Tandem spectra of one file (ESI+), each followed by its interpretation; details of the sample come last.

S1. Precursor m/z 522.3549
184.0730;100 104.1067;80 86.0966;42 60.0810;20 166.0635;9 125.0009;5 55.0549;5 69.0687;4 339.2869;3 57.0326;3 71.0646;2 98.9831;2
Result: Assigned ions: 184.0730 C5H15NO4P+, 166.0635 C5H13NO3P+, 104.1067 C5H14NO+, 86.0966 C5H12N+, 60.0810 C3H10N+, 55.0549 C4H7+. Fragments are those of a lysophosphatidylcholine. Mass fits LPC 18:1, C26H52NO7P, as [M+H]+. RT = 441 s

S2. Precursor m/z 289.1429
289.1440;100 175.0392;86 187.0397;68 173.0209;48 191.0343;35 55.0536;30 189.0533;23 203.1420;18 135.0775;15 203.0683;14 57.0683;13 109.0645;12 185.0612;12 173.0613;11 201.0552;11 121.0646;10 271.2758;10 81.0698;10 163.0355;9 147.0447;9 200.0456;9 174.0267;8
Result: Peaks explained: 203.1420 C14H19O+, 191.0343 C10H7O4+, 187.0397 C11H7O3+, 175.0392 C10H7O3+, 109.0645 C7H9O+, 55.0536 C4H7+. Composition C17H21O4+; not identified further. Confidence 0.99. RT = 442 s

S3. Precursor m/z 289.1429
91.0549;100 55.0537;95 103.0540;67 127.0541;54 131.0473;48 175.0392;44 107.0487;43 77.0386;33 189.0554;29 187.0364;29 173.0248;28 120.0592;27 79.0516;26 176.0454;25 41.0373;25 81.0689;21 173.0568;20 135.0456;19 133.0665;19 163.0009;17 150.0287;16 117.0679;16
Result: Composition C17H21O4+; not identified further. Confidence 0.96. RT = 442 s

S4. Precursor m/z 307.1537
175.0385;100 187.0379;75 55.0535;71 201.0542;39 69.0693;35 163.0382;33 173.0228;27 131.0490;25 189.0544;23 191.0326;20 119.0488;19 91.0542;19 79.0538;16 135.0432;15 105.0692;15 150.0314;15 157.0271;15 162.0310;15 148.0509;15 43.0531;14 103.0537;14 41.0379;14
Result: Ion C17H23O5+, likely [M+H]+ of C17H22O5; structure open. Confidence 0.93. RT = 443 s.
Structure candidates for C17H22O5 [M+H]+, most likely first: 0.15 CCCCCCCC1CC2=CC(=O)C(C(=O)O)=C(O)C2=CO1; 0.85 none of these

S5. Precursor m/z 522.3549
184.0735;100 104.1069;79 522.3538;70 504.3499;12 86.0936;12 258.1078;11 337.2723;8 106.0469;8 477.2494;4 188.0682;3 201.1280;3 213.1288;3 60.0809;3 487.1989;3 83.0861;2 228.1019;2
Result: Lipid: LPC 18:1 (C26H52NO7P, [M+H]+). RT = 443 s

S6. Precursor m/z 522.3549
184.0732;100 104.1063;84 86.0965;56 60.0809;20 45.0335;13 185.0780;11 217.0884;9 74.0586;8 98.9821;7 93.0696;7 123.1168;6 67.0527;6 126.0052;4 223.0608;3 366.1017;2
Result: lysophosphatidylcholine; LPC 18:1; C26H52NO7P; [M+H]+. RT = 444 s

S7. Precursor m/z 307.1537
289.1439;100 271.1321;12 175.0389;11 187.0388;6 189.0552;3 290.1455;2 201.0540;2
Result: Fragments: 289.1439 C17H21O4+, 271.1321 C17H19O3+. Composition C17H23O5+; not identified further. Confidence 1.00. RT = 444 s

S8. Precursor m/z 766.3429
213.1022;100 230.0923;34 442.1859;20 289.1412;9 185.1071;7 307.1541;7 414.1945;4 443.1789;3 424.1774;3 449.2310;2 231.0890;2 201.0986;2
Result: Unassigned. RT = 444 s

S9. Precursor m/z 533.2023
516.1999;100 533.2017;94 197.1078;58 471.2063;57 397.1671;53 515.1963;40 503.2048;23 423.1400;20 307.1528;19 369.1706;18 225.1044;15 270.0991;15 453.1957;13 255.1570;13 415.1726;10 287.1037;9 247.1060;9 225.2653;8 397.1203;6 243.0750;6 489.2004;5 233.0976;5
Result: No confident match or formula. RT = 444 s

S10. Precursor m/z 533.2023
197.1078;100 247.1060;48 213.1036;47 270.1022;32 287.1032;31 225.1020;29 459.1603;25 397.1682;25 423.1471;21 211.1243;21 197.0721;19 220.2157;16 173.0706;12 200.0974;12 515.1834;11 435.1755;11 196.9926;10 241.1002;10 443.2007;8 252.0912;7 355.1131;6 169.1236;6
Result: Unknown. RT = 445 s

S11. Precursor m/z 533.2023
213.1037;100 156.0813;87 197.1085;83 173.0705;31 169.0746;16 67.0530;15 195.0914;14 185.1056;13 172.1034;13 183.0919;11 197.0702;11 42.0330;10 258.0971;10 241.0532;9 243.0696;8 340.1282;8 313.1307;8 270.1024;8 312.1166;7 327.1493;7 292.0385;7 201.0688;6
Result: No confident match or formula. RT = 445 s

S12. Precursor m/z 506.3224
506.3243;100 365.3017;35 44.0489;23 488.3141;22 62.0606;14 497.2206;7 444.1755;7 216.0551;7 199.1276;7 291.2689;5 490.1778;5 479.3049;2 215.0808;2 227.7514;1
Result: Not annotated. RT = 446 s

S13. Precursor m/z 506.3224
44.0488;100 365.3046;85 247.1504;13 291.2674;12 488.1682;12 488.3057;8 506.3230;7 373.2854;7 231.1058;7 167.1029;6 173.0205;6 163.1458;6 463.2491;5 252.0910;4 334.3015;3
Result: Fragments: 373.2854 C21H42O3P+, 365.3046 C23H41O3+, 291.2674 C20H35O+, 44.0488 C2H6N+. Fragments are those of a lysophosphatidylethanolamine. Mass fits LPE 20:2, C25H48NO7P, as [M+H]+. The chain is known only by its carbons and double bonds. RT = 446 s

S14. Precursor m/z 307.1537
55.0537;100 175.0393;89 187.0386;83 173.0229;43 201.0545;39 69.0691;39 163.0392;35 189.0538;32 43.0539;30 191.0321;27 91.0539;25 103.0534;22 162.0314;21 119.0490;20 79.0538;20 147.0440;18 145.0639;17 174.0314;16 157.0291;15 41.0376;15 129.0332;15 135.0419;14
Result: Ion C17H23O5+, likely [M+H]+ of C17H22O5; structure open. Confidence 0.93. RT = 446 s.
Structure candidates for C17H22O5 [M+H]+, most likely first: 0.15 CCCCCCCC1CC2=CC(=O)C(C(=O)O)=C(O)C2=CO1; 0.85 none of these

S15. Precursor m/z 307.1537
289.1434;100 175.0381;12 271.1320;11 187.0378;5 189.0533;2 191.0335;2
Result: Assigned ions: 289.1434 C17H21O4+, 271.1320 C17H19O3+, 175.0381 C10H7O3+. Composition C17H23O5+; not identified further. Confidence 1.00. RT = 447 s

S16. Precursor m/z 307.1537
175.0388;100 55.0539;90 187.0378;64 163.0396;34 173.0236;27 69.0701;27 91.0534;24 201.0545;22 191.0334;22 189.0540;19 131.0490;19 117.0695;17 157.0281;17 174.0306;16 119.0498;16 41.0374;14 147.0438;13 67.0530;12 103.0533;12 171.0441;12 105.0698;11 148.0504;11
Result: Peaks explained: 175.0388 C10H7O3+, 163.0396 C9H7O3+, 55.0539 C4H7+. Ion C17H23O5+, likely [M+H]+ of C17H22O5; structure open. Confidence 0.93. RT = 448 s.
Structure candidates for C17H22O5 [M+H]+, most likely first: 0.15 CCCCCCCC1CC2=CC(=O)C(C(=O)O)=C(O)C2=CO1; 0.85 none of these

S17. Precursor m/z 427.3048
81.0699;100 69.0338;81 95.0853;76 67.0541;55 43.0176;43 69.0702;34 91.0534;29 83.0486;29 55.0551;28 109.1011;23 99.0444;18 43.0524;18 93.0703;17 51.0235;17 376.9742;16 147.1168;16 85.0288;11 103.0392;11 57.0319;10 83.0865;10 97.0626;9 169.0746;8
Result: Assigned ions: 95.0853 C7H11+, 81.0699 C6H9+, 69.0702 C5H9+, 69.0338 C4H5O+, 67.0541 C5H7+, 43.0176 C2H3O+. Composition C24H43O6+; not identified further. Confidence 0.93. RT = 449 s.
Structure candidates for C24H42O6 [M+H]+, most likely first: 0.13 CCCCCC=CCC=CCCCCCCCC(=O)OCC(O)C1OCC(O)C1O; 0.04 CCCCCC=CCC=CCCCCCCCC(=O)OC(CO)C1OCC(O)C1O; 0.83 none of these

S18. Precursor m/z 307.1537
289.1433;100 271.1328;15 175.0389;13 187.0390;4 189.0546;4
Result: Peaks explained: 289.1433 C17H21O4+, 271.1328 C17H19O3+. Ion C17H23O5+, likely [M+H]+ of C17H22O5; structure open. Confidence 0.96. RT = 450 s

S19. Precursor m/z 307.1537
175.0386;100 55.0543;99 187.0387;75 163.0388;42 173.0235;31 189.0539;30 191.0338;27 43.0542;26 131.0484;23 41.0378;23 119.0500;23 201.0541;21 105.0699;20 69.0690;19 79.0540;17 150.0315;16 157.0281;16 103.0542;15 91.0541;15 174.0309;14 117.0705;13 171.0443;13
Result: Fragments: 191.0338 C10H7O4+, 189.0539 C11H9O3+, 175.0386 C10H7O3+, 163.0388 C9H7O3+, 55.0543 C4H7+, 43.0542 C3H7+. Ion C17H23O5+, likely [M+H]+ of C17H22O5; structure open. Confidence 0.93. RT = 450 s.
Structure candidates for C17H22O5 [M+H]+, most likely first: 0.15 CCCCCCCC1CC2=CC(=O)C(C(=O)O)=C(O)C2=CO1; 0.85 none of these

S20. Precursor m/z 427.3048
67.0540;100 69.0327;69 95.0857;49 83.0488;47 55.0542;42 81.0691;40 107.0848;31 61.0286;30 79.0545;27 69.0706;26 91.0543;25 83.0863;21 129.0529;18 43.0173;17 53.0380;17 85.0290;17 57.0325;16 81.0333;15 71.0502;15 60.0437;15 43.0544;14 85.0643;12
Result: Assigned ions: 95.0857 C7H11+, 69.0327 C4H5O+, 67.0540 C5H7+. Composition C24H43O6+; not identified further. Confidence 0.93. RT = 450 s.
Structure candidates for C24H42O6 [M+H]+, most likely first: 0.13 CCCCCC=CCC=CCCCCCCCC(=O)OCC(O)C1OCC(O)C1O; 0.04 CCCCCC=CCC=CCCCCCCCC(=O)OC(CO)C1OCC(O)C1O; 0.83 none of these

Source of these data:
Organism: Penicillium atrosanguineum
Mass spectrometer: 6545 Q-TOF LC/MS
Preparation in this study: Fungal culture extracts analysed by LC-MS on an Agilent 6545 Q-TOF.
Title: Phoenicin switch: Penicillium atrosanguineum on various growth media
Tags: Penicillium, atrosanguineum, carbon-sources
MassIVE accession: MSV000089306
